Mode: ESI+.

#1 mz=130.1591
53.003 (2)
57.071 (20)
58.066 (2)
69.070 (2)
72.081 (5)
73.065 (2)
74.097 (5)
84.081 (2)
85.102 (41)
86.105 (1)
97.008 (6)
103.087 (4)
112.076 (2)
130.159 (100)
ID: Composition C8H20N+; not identified further. Class: Organonitrogen compounds. Eluted at 0.8 min.
Annotated peaks: 57.071 C4H9+ (loss of C4H11N); 58.066 C3H8N+ (loss of C5H12); 69.070 C5H9+ (loss of C3H11N); 72.081 C4H10N+ (loss of C4H10); 74.097 C4H12N+ (loss of C4H8); 85.102 C6H13+ (loss of C2H7N); 130.159 C8H20N+ (precursor)

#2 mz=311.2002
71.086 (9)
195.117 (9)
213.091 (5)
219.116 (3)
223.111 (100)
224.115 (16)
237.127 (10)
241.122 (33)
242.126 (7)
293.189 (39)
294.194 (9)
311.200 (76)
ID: Cannabinol, CCCCCc1cc(O)c2c(c1)OC(C)(C)c1ccc(C)cc1-2 or a close isomer (C21H26O2, [M+H]+). Class: Benzopyrans. Eluted at 0.9 min.
Annotated peaks: 71.086 C5H11+; 195.117 C15H15+ (loss of C6H12O2); 213.091 C14H13O2+ (loss of C7H14); 223.111 C16H15O+ (loss of C5H12O); 237.127 C17H17O+ (loss of C4H10O); 241.122 C16H17O2+ (loss of C5H10); 293.189 C21H25O+ (loss of H2O); 311.200 C21H27O2+ (precursor)
Structure candidates for C21H26O2 [M+H]+, most likely first: 0.37 Cannabinol, CCCCCc1cc(O)c2c(c1)OC(C)(C)c1ccc(C)cc1-2; 0.05 Cannabinodiol, C=C(C)c1ccc(C)cc1-c1c(O)cc(CCCCC)cc1O; 0.04 6,6,10-trimethyl-3-pentylbenzo[c]chromen-1-ol, CCCCCc1cc(O)c2c(c1)OC(C)(C)c1cccc(C)c1-2; 0.54 not listed

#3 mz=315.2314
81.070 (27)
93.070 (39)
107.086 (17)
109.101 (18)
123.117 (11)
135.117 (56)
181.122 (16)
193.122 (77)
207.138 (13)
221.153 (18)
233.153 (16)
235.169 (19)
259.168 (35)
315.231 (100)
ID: Ion C21H31O2+, likely [M+H]+ of C21H30O2; structure open. Eluted at 1.0 min.
Annotated peaks: 81.070 C6H9+; 93.070 C7H9+; 107.086 C8H11+; 109.101 C8H13+; 123.117 C9H15+ (loss of C12H16O2); 135.117 C10H15+ (loss of C11H16O2); 181.122 C11H17O2+ (loss of C10H14); 193.122 C12H17O2+ (loss of C9H14); 207.138 C13H19O2+ (loss of C8H12); 221.153 C14H21O2+ (loss of C7H10); 233.153 C15H21O2+ (loss of C6H10); 235.169 C15H23O2+ (loss of C6H8); 259.168 C17H23O2+ (loss of C4H8); 315.231 C21H31O2+ (precursor)
Structure candidates for C21H30O2 [M+H]+, most likely first: 0.21 delta9-Tetrahydrocannabinol, CCCCCc1cc(O)c2c(c1)OC(C)(C)C1CCC(C)=CC21; 0.19 Cannabidiol, C=C(C)C1CCC(C)=CC1c1c(O)cc(CCCCC)cc1O; 0.04 Isotetrahydrocannabinol, C=C(C)C1CCC2(C)CC1c1c(O)cc(CCCCC)cc1O2; 0.04 C=C(C)C1CCC=C(C)C1c1c(O)cc(CCCCC)cc1O; 0.04 CC=CC1CCC(C)=CC1c1c(O)cc(CCCCC)cc1O; 0.48 not listed

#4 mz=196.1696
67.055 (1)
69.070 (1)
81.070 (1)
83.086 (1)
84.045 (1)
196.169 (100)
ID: Composition C12H22NO+; not identified further. Eluted at 1.0 min.
Annotated peaks: 67.055 C5H7+ (loss of C7H15NO); 69.070 C5H9+ (loss of C7H13NO); 81.070 C6H9+ (loss of C6H13NO); 83.086 C6H11+ (loss of C6H11NO); 84.045 C4H6NO+ (loss of C8H16); 196.169 C12H22NO+ (precursor)
Structure candidates for C12H21NO [M+H]+, most likely first: 0.22 N-prop-2-ynylnonanamide, C#CCNC(=O)CCCCCCCC; 0.03 CCCCCC=CCC1CCC(=O)N1 (in silico); 0.75 not listed

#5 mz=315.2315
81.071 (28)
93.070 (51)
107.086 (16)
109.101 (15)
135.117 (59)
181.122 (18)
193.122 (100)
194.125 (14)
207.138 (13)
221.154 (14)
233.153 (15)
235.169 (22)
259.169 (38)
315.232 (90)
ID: Ion C21H31O2+, likely [M+H]+ of C21H30O2; structure open. Eluted at 1.0 min.
Annotated peaks: 81.071 C6H9+; 93.070 C7H9+; 107.086 C8H11+; 109.101 C8H13+; 135.117 C10H15+ (loss of C11H16O2); 181.122 C11H17O2+ (loss of C10H14); 193.122 C12H17O2+ (loss of C9H14); 207.138 C13H19O2+ (loss of C8H12); 221.154 C14H21O2+ (loss of C7H10); 233.153 C15H21O2+ (loss of C6H10); 235.169 C15H23O2+ (loss of C6H8); 259.169 C17H23O2+ (loss of C4H8); 315.232 C21H31O2+ (precursor)
Structure candidates for C21H30O2 [M+H]+, most likely first: 0.21 delta9-Tetrahydrocannabinol, CCCCCc1cc(O)c2c(c1)OC(C)(C)C1CCC(C)=CC21; 0.19 Cannabidiol, C=C(C)C1CCC(C)=CC1c1c(O)cc(CCCCC)cc1O; 0.04 Isotetrahydrocannabinol, C=C(C)C1CCC2(C)CC1c1c(O)cc(CCCCC)cc1O2; 0.04 C=C(C)C1CCC=C(C)C1c1c(O)cc(CCCCC)cc1O; 0.04 CC=CC1CCC(C)=CC1c1c(O)cc(CCCCC)cc1O; 0.48 not listed

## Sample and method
Source given for the study: Water
Material: drinking water passive sampler extract
Method: in-house method, reversed-phase LC-HRMS
Keywords: Network
